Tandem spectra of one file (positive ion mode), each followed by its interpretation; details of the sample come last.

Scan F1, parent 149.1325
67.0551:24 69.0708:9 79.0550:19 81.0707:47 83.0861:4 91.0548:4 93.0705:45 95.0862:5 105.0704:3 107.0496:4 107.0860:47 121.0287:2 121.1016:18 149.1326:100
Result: Ion formula C11H17+; adduct and structure open. Estimated probability 1.00. Collision energy 27.5.
Annotated peaks: 67.0551 C5H7+ (loss of C6H10); 69.0708 C5H9+ (loss of C6H8); 79.0550 C6H7+ (loss of C5H10); 81.0707 C6H9+ (loss of C5H8); 83.0861 C6H11+ (loss of C5H6); 91.0548 C7H7+ (loss of C4H10); 93.0705 C7H9+ (loss of C4H8); 95.0862 C7H11+ (loss of C4H6); 105.0704 C8H9+ (loss of C3H8); 107.0860 C8H11+ (loss of C3H6); 121.1016 C9H13+ (loss of C2H4); 149.1326 C11H17+ precursor

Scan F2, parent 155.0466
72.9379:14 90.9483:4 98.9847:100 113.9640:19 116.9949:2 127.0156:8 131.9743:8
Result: [M+H]+ of C4H11O4P: Diethyl hydrogen phosphate, CCOP(=O)(O)OCC. Class: Organic phosphoric acids and derivatives. Estimated probability 0.90. Collision energy 27.5.
Annotated peaks: 98.9847 H4O4P+ (loss of C4H8); 127.0156 C2H8O4P+ (loss of C2H4)
Candidates for C4H11O4P [M+H]+, with the chance of each: 0.90 Diethyl hydrogen phosphate, CCOP(=O)(O)OCC; 0.10 something else

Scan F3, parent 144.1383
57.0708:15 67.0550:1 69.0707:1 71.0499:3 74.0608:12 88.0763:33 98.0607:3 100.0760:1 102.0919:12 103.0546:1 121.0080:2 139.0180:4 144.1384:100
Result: Likely formula C8H17NO ([M+H]+, ion C8H18NO+). Class: Fatty Acyls. Estimated probability 0.96. Collision energy 27.5.
Annotated peaks: 57.0708 C4H9+ (loss of C4H9NO); 71.0499 C4H7O+ (loss of C4H11N); 74.0608 C3H8NO+ (loss of C5H10); 88.0763 C4H10NO+ (loss of C4H8); 102.0919 C5H12NO+ (loss of C3H6); 144.1384 C8H18NO+ precursor
Candidates for C8H17NO [M+H]+, with the chance of each: 0.49 Octanamide, CCCCCCCC(N)=O; 0.51 something else

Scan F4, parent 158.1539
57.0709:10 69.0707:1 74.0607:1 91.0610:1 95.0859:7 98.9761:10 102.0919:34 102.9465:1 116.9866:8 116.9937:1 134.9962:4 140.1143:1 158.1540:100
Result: Likely formula C9H19NO ([M+H]+, ion C9H20NO+). Estimated probability 0.94. Collision energy 27.5.
Annotated peaks: 57.0709 C4H9+; 95.0859 C7H11+ (loss of C2H9NO); 102.0919 C5H12NO+ (loss of C4H8); 158.1540 C9H20NO+ precursor

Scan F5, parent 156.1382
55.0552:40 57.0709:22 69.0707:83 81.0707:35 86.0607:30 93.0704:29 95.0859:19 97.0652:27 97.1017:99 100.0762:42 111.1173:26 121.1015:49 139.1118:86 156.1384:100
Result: Ion formula C9H18NO+; adduct and structure open. Estimated probability 0.99. Collision energy 27.5.
Annotated peaks: 55.0552 C4H7+; 57.0709 C4H9+ (loss of C5H9NO); 69.0707 C5H9+ (loss of C4H9NO); 81.0707 C6H9+ (loss of C3H9NO); 86.0607 C4H8NO+ (loss of C5H10); 93.0704 C7H9+ (loss of C2H9NO); 95.0859 C7H11+ (loss of C2H7NO); 97.0652 C6H9O+ (loss of C3H9N); 97.1017 C7H13+ (loss of C2H5NO); 100.0762 C5H10NO+ (loss of C4H8); 111.1173 C8H15+ (loss of CH3NO); 121.1015 C9H13+ (loss of H2O + NH3); 139.1118 C9H15O+ (loss of NH3); 156.1384 C9H18NO+ precursor

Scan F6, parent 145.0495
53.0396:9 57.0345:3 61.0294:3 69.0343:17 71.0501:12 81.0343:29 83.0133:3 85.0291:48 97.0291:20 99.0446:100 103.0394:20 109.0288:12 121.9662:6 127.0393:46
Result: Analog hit: Monomethyl glutaric acid | COC(=O)CCCC(=O)O | [M+H-H2O]+ | delta +15.9949 | +O. (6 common, 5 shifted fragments) Ion formula C6H9O4+. Suggests an extra oxygen (hydroxylated or oxidized form). The link is tentative. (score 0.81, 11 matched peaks). Collision energy 27.5.
Annotated peaks: 53.0396 C4H5+ (loss of C2H4O4); 57.0345 C3H5O+ (loss of C3H4O3); 61.0294 C2H5O2+ (loss of C4H4O2); 69.0343 C4H5O+ (loss of C2H4O3); 71.0501 C4H7O+ (loss of C2H2O3); 81.0343 C5H5O+ (loss of CH2O2 + H2O); 85.0291 C4H5O2+ (loss of C2H4O2); 97.0291 C5H5O2+ (loss of CH4O2); 99.0446 C5H7O2+ (loss of CH2O2); 127.0393 C6H7O3+ (loss of H2O)

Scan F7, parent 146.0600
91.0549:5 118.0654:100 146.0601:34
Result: Ion formula C9H8NO+; adduct and structure open. Estimated probability 1.00. Collision energy 27.5.
Annotated peaks: 91.0549 C7H7+ (loss of C2HNO); 118.0654 C8H8N+ (loss of CO); 146.0601 C9H8NO+ precursor

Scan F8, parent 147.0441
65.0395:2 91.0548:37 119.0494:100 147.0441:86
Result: Ion formula C9H7O2+; adduct and structure open. Estimated probability 1.00. Collision energy 27.5.
Annotated peaks: 91.0548 C7H7+ (loss of C2O2); 119.0494 C8H7O+ (loss of CO); 147.0441 C9H7O2+ precursor

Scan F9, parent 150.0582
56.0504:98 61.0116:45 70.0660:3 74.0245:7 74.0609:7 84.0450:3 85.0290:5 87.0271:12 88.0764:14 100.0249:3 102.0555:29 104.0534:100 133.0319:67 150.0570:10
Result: [M+H]+, C5H11NO2S, CSCCC(N)C(=O)O, Methionine [level 2]. Class: Organic acids and derivatives / Carboxylic acids and derivatives. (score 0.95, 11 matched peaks). Collision energy 27.5.
Annotated peaks: 56.0504 C3H6N+ (loss of C2H6O2S); 61.0116 C2H5S+ (loss of C3H7NO2); 74.0245 C2H4NO2+ (loss of C3H8S); 74.0609 C3H8NO+ (loss of C2H4OS); 84.0450 C4H6NO+ (loss of CH6OS); 85.0290 C4H5O2+ (loss of CH7NS); 87.0271 C4H7S+ (loss of CH5NO2); 102.0555 C4H8NO2+ (loss of CH4S); 104.0534 C4H10NS+ (loss of CH2O2); 133.0319 C5H9O2S+ (loss of NH3); 150.0570 C5H12NO2S+ precursor

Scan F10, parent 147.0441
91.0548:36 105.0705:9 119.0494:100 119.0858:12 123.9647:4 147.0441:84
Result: Ion formula C9H7O2+; adduct and structure open. Estimated probability 1.00. Collision energy 27.5.
Annotated peaks: 91.0548 C7H7+ (loss of C2O2); 119.0494 C8H7O+ (loss of CO); 147.0441 C9H7O2+ precursor

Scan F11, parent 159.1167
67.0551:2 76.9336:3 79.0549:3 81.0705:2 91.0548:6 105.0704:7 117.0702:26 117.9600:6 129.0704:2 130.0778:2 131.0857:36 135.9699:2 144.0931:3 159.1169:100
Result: Ion formula C12H15+; adduct and structure open. Estimated probability 1.00. Collision energy 27.5.
Annotated peaks: 67.0551 C5H7+ (loss of C7H8); 79.0549 C6H7+ (loss of C6H8); 81.0705 C6H9+ (loss of C6H6); 91.0548 C7H7+ (loss of C5H8); 105.0704 C8H9+ (loss of C4H6); 117.0702 C9H9+ (loss of C3H6); 129.0704 C10H9+ (loss of C2H6); 131.0857 C10H11+ (loss of C2H4); 159.1169 C12H15+ precursor

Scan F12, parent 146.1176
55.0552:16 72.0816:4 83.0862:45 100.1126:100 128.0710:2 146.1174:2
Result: Ion formula C7H16NO2+; adduct and structure open. Estimated probability 1.00. Collision energy 27.5.
Annotated peaks: 55.0552 C4H7+ (loss of C3H9NO2); 83.0862 C6H11+ (loss of CH5NO2); 100.1126 C6H14N+ (loss of CH2O2); 146.1174 C7H16NO2+ precursor

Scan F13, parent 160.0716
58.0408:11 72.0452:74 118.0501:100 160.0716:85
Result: Likely formula C5H9N3O3 ([M+H]+, ion C5H10N3O3+). Estimated probability 0.97. Collision energy 27.5.
Annotated peaks: 72.0452 C3H6NO+ (loss of C2H4N2O2); 118.0501 C4H8NO3+ (loss of CH2N2); 160.0716 C5H10N3O3+ precursor

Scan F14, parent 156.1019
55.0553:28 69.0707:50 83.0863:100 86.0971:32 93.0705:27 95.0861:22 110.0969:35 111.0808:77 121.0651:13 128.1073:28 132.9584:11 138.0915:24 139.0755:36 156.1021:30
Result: Ion formula C8H14NO2+; adduct and structure open. Estimated probability 1.00. Collision energy 27.5.
Annotated peaks: 55.0553 C4H7+; 69.0707 C5H9+ (loss of C3H5NO2); 83.0863 C6H11+ (loss of C2H3NO2); 86.0971 C5H12N+ (loss of C3H2O2); 93.0705 C7H9+ (loss of CH5NO2); 95.0861 C7H11+ (loss of CH3NO2); 110.0969 C7H12N+ (loss of CH2O2); 111.0808 C7H11O+ (loss of CH3NO); 121.0651 C8H9O+ (loss of H2O + NH3); 128.1073 C7H14NO+ (loss of CO); 138.0915 C8H12NO+ (loss of H2O); 139.0755 C8H11O2+ (loss of NH3); 156.1021 C8H14NO2+ precursor

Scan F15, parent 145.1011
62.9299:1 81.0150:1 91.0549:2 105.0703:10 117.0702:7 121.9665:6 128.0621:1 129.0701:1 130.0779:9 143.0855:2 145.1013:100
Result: Ion formula C11H13+; adduct and structure open. Estimated probability 1.00. Collision energy 27.5.
Annotated peaks: 91.0549 C7H7+ (loss of C4H6); 105.0703 C8H9+ (loss of C3H4); 117.0702 C9H9+ (loss of C2H4); 129.0701 C10H9+ (loss of CH4); 130.0779 C10H10+•; 145.1013 C11H13+ precursor

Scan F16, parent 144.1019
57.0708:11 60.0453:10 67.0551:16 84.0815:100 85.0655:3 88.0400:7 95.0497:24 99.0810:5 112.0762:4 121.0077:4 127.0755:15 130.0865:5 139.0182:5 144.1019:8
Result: Ion formula C7H14NO2+; adduct and structure open. Class: Carboxylic acids and derivatives. Estimated probability 0.94. Collision energy 27.5.
Annotated peaks: 57.0708 C4H9+ (loss of C3H5NO2); 60.0453 C2H6NO+ (loss of C5H8O); 67.0551 C5H7+ (loss of C2H7NO2); 84.0815 C5H10N+ (loss of C2H4O2); 88.0400 C3H6NO2+ (loss of C4H8); 95.0497 C6H7O+ (loss of CH7NO); 99.0810 C6H11O+ (loss of CH3NO); 127.0755 C7H11O2+ (loss of NH3); 130.0865 C6H12NO2+ (loss of CH2); 144.1019 C7H14NO2+ precursor

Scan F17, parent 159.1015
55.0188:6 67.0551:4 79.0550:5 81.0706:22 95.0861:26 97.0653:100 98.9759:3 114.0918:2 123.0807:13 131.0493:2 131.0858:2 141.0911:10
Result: Likely formula C8H14O3 ([M+H]+, ion C8H15O3+). Estimated probability 0.93. Collision energy 27.5.
Annotated peaks: 55.0188 C3H3O+; 79.0550 C6H7+ (loss of C2H8O3); 81.0706 C6H9+ (loss of C2H6O3); 95.0861 C7H11+ (loss of CH2O2 + H2O); 97.0653 C6H9O+ (loss of C2H6O2); 123.0807 C8H11O+ (loss of 2 H2O); 141.0911 C8H13O2+ (loss of H2O)

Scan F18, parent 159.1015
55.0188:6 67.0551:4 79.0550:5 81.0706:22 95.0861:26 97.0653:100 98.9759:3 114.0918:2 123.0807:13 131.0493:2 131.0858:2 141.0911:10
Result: Likely formula C8H14O3 ([M+H]+, ion C8H15O3+). Estimated probability 0.93. Collision energy 27.5.
Annotated peaks: 55.0188 C3H3O+; 79.0550 C6H7+ (loss of C2H8O3); 81.0706 C6H9+ (loss of C2H6O3); 95.0861 C7H11+ (loss of CH2O2 + H2O); 97.0653 C6H9O+ (loss of C2H6O2); 123.0807 C8H11O+ (loss of 2 H2O); 141.0911 C8H13O2+ (loss of H2O)

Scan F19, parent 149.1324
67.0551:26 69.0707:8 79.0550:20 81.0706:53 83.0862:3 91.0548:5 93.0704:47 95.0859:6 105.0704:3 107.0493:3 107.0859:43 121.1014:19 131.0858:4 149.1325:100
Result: Ion formula C11H17+; adduct and structure open. Estimated probability 1.00. Collision energy 27.5.
Annotated peaks: 67.0551 C5H7+ (loss of C6H10); 69.0707 C5H9+ (loss of C6H8); 79.0550 C6H7+ (loss of C5H10); 81.0706 C6H9+ (loss of C5H8); 83.0862 C6H11+ (loss of C5H6); 91.0548 C7H7+ (loss of C4H10); 93.0704 C7H9+ (loss of C4H8); 95.0859 C7H11+ (loss of C4H6); 105.0704 C8H9+ (loss of C3H8); 107.0859 C8H11+ (loss of C3H6); 121.1014 C9H13+ (loss of C2H4); 149.1325 C11H17+ precursor

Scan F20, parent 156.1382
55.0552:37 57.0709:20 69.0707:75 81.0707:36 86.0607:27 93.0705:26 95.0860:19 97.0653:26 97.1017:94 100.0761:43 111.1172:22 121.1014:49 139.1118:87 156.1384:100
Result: Ion formula C9H18NO+; adduct and structure open. Estimated probability 0.99. Collision energy 27.5.
Annotated peaks: 55.0552 C4H7+; 57.0709 C4H9+ (loss of C5H9NO); 69.0707 C5H9+ (loss of C4H9NO); 81.0707 C6H9+ (loss of C3H9NO); 86.0607 C4H8NO+ (loss of C5H10); 93.0705 C7H9+ (loss of C2H9NO); 95.0860 C7H11+ (loss of C2H7NO); 97.0653 C6H9O+ (loss of C3H9N); 97.1017 C7H13+ (loss of C2H5NO); 100.0761 C5H10NO+ (loss of C4H8); 111.1172 C8H15+ (loss of CH3NO); 121.1014 C9H13+ (loss of H2O + NH3); 139.1118 C9H15O+ (loss of NH3); 156.1384 C9H18NO+ precursor

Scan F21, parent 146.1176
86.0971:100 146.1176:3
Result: Ion formula C7H16NO2+; adduct and structure open. Class: Carboxylic acids and derivatives. Estimated probability 1.00. Collision energy 27.5.
Annotated peaks: 86.0971 C5H12N+ (loss of C2H4O2); 146.1176 C7H16NO2+ precursor

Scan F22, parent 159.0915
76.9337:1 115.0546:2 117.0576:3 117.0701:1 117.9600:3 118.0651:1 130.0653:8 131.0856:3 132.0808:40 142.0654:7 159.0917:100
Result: Likely formula C10H10N2 ([M+H]+, ion C10H11N2+). Estimated probability 0.86. Collision energy 27.5.
Annotated peaks: 115.0546 C9H7+ (loss of CH4N2); 130.0653 C9H8N+ (loss of CH3N); 132.0808 C9H10N+ (loss of HCN); 142.0654 C10H8N+ (loss of NH3); 159.0917 C10H11N2+ precursor

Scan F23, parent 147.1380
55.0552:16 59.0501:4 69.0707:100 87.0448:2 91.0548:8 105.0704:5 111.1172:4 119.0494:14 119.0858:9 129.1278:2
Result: Likely formula C8H18O2 ([M+H]+, ion C8H19O2+). Estimated probability 0.98. Collision energy 27.5.
Annotated peaks: 55.0552 C4H7+ (loss of C4H12O2); 69.0707 C5H9+ (loss of C3H10O2)
Candidates for C8H18O2 [M+H]+, with the chance of each: 0.14 1,8-Octanediol, OCCCCCCCCO; 0.05 Etohexadiol, CCCC(O)C(CC)CO; 0.04 octane-1,7-diol, CC(O)CCCCCCO; 0.77 something else

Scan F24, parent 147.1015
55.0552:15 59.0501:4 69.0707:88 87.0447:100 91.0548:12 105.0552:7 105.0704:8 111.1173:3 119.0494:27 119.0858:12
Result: Likely formula C7H14O3 ([M+H]+, ion C7H15O3+). Estimated probability 0.96. Collision energy 27.5.
Annotated peaks: 55.0552 C4H7+ (loss of C3H8O3); 69.0707 C5H9+ (loss of C2H6O3); 87.0447 C4H7O2+ (loss of C3H8O); 105.0552 C4H9O3+ (loss of C3H6)
Candidates for C7H14O3 [M+H]+, with the chance of each: 0.32 Methyl 2-hydroxy-4-methylpentanoate, COC(=O)C(O)CC(C)C; 0.03 methyl 3-hydroxyhexanoate, CCCC(O)CC(=O)OC; 0.65 something else

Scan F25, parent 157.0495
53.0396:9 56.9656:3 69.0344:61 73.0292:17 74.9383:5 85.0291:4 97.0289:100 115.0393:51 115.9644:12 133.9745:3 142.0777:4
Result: Ion formula C7H9O4+; adduct and structure open. Estimated probability 1.00. Collision energy 27.5.
Annotated peaks: 53.0396 C4H5+; 69.0344 C4H5O+ (loss of C3H4O3); 73.0292 C3H5O2+ (loss of C4H4O2); 85.0291 C4H5O2+ (loss of C3H4O2); 97.0289 C5H5O2+ (loss of C2H4O2); 115.0393 C5H7O3+ (loss of C2H2O)

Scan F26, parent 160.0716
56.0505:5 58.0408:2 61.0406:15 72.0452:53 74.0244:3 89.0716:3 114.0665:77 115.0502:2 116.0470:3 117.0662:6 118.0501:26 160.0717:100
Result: Likely formula C5H9N3O3 ([M+H]+, ion C5H10N3O3+). Estimated probability 0.92. Collision energy 27.5.
Annotated peaks: 56.0505 C3H6N+; 72.0452 C3H6NO+ (loss of C2H4N2O2); 74.0244 C2H4NO2+ (loss of C3H6N2O); 114.0665 C4H8N3O+ (loss of CH2O2); 117.0662 C4H9N2O2+ (loss of HNCO); 118.0501 C4H8NO3+ (loss of CH2N2); 160.0717 C5H10N3O3+ precursor
Candidates for C5H9N3O3 [M+H]+, with the chance of each: 0.21 3-imino-1,2,4-oxadiazepane-5-carboxylic acid, N=C1NOCCC(C(=O)O)N1; 0.79 something else

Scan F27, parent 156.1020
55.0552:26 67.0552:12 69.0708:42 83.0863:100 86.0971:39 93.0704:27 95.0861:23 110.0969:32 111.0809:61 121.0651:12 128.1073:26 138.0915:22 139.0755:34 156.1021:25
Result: Ion formula C8H14NO2+; adduct and structure open. Estimated probability 1.00. Collision energy 27.5.
Annotated peaks: 55.0552 C4H7+; 67.0552 C5H7+ (loss of C3H7NO2); 69.0708 C5H9+ (loss of C3H5NO2); 83.0863 C6H11+ (loss of C2H3NO2); 86.0971 C5H12N+ (loss of C3H2O2); 93.0704 C7H9+ (loss of CH5NO2); 95.0861 C7H11+ (loss of CH3NO2); 110.0969 C7H12N+ (loss of CH2O2); 111.0809 C7H11O+ (loss of CH3NO); 121.0651 C8H9O+ (loss of H2O + NH3); 128.1073 C7H14NO+ (loss of CO); 138.0915 C8H12NO+ (loss of H2O); 139.0755 C8H11O2+ (loss of NH3); 156.1021 C8H14NO2+ precursor

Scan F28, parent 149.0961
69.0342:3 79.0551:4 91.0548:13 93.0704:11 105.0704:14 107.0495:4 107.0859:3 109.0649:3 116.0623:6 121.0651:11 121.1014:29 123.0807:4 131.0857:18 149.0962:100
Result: Ion formula C10H13O+; adduct and structure open. Estimated probability 1.00. Collision energy 27.5.
Annotated peaks: 69.0342 C4H5O+ (loss of C6H8); 79.0551 C6H7+ (loss of C4H6O); 91.0548 C7H7+ (loss of C3H6O); 93.0704 C7H9+ (loss of C3H4O); 105.0704 C8H9+ (loss of C2H4O); 107.0495 C7H7O+ (loss of C3H6); 107.0859 C8H11+ (loss of C2H2O); 109.0649 C7H9O+ (loss of C3H4); 116.0623 C9H8+•; 121.0651 C8H9O+ (loss of C2H4); 121.1014 C9H13+ (loss of CO); 123.0807 C8H11O+ (loss of C2H2); 131.0857 C10H11+ (loss of H2O); 149.0962 C10H13O+ precursor

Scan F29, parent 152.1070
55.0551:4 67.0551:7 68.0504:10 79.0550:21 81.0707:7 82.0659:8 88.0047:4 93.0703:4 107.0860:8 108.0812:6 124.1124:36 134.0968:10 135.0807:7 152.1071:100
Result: Ion formula C9H14NO+; adduct and structure open. Estimated probability 0.99. Collision energy 27.5.
Annotated peaks: 55.0551 C4H7+ (loss of C5H7NO); 67.0551 C5H7+ (loss of C4H7NO); 68.0504 C4H6N+ (loss of C5H8O); 79.0550 C6H7+ (loss of C3H7NO); 81.0707 C6H9+ (loss of C3H5NO); 82.0659 C5H8N+ (loss of C4H6O); 93.0703 C7H9+ (loss of C2H5NO); 107.0860 C8H11+ (loss of CH3NO); 108.0812 C7H10N+ (loss of C2H4O); 124.1124 C8H14N+ (loss of CO); 134.0968 C9H12N+ (loss of H2O); 135.0807 C9H11O+ (loss of NH3); 152.1071 C9H14NO+ precursor

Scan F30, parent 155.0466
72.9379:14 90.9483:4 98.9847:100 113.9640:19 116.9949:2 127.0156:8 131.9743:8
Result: [M+H]+ of C4H11O4P: Diethyl hydrogen phosphate, CCOP(=O)(O)OCC. Class: Organic phosphoric acids and derivatives. Estimated probability 0.90. Collision energy 27.5.
Annotated peaks: 98.9847 H4O4P+ (loss of C4H8); 127.0156 C2H8O4P+ (loss of C2H4)
Candidates for C4H11O4P [M+H]+, with the chance of each: 0.90 Diethyl hydrogen phosphate, CCOP(=O)(O)OCC; 0.10 something else

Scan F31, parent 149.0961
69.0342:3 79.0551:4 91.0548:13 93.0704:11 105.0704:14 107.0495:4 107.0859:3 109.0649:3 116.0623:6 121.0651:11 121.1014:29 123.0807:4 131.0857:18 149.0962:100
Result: Ion formula C10H13O+; adduct and structure open. Estimated probability 1.00. Collision energy 27.5.
Annotated peaks: 69.0342 C4H5O+ (loss of C6H8); 79.0551 C6H7+ (loss of C4H6O); 91.0548 C7H7+ (loss of C3H6O); 93.0704 C7H9+ (loss of C3H4O); 105.0704 C8H9+ (loss of C2H4O); 107.0495 C7H7O+ (loss of C3H6); 107.0859 C8H11+ (loss of C2H2O); 109.0649 C7H9O+ (loss of C3H4); 116.0623 C9H8+•; 121.0651 C8H9O+ (loss of C2H4); 121.1014 C9H13+ (loss of CO); 123.0807 C8H11O+ (loss of C2H2); 131.0857 C10H11+ (loss of H2O); 149.0962 C10H13O+ precursor

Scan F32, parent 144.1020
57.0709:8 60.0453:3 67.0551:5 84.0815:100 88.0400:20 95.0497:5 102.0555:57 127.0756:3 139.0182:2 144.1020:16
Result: Ion formula C7H14NO2+; adduct and structure open. Estimated probability 0.97. Collision energy 27.5.
Annotated peaks: 57.0709 C4H9+ (loss of C3H5NO2); 67.0551 C5H7+ (loss of C2H7NO2); 84.0815 C5H10N+ (loss of C2H4O2); 88.0400 C3H6NO2+ (loss of C4H8); 95.0497 C6H7O+ (loss of CH7NO); 102.0555 C4H8NO2+ (loss of C3H6); 144.1020 C7H14NO2+ precursor

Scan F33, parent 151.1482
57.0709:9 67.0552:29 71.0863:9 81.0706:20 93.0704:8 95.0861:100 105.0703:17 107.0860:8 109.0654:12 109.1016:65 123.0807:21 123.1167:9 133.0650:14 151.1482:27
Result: Ion formula C11H19+; adduct and structure open. Estimated probability 1.00. Collision energy 27.5.
Annotated peaks: 57.0709 C4H9+ (loss of C7H10); 67.0552 C5H7+ (loss of C6H12); 71.0863 C5H11+ (loss of C6H8); 81.0706 C6H9+ (loss of C5H10); 93.0704 C7H9+ (loss of C4H10); 95.0861 C7H11+ (loss of C4H8); 107.0860 C8H11+ (loss of C3H8); 109.1016 C8H13+ (loss of C3H6); 123.1167 C9H15+ (loss of C2H4); 151.1482 C11H19+ precursor

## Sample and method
Study organism: Astragalus membranaceus
Instrument: Q Exactive
Study: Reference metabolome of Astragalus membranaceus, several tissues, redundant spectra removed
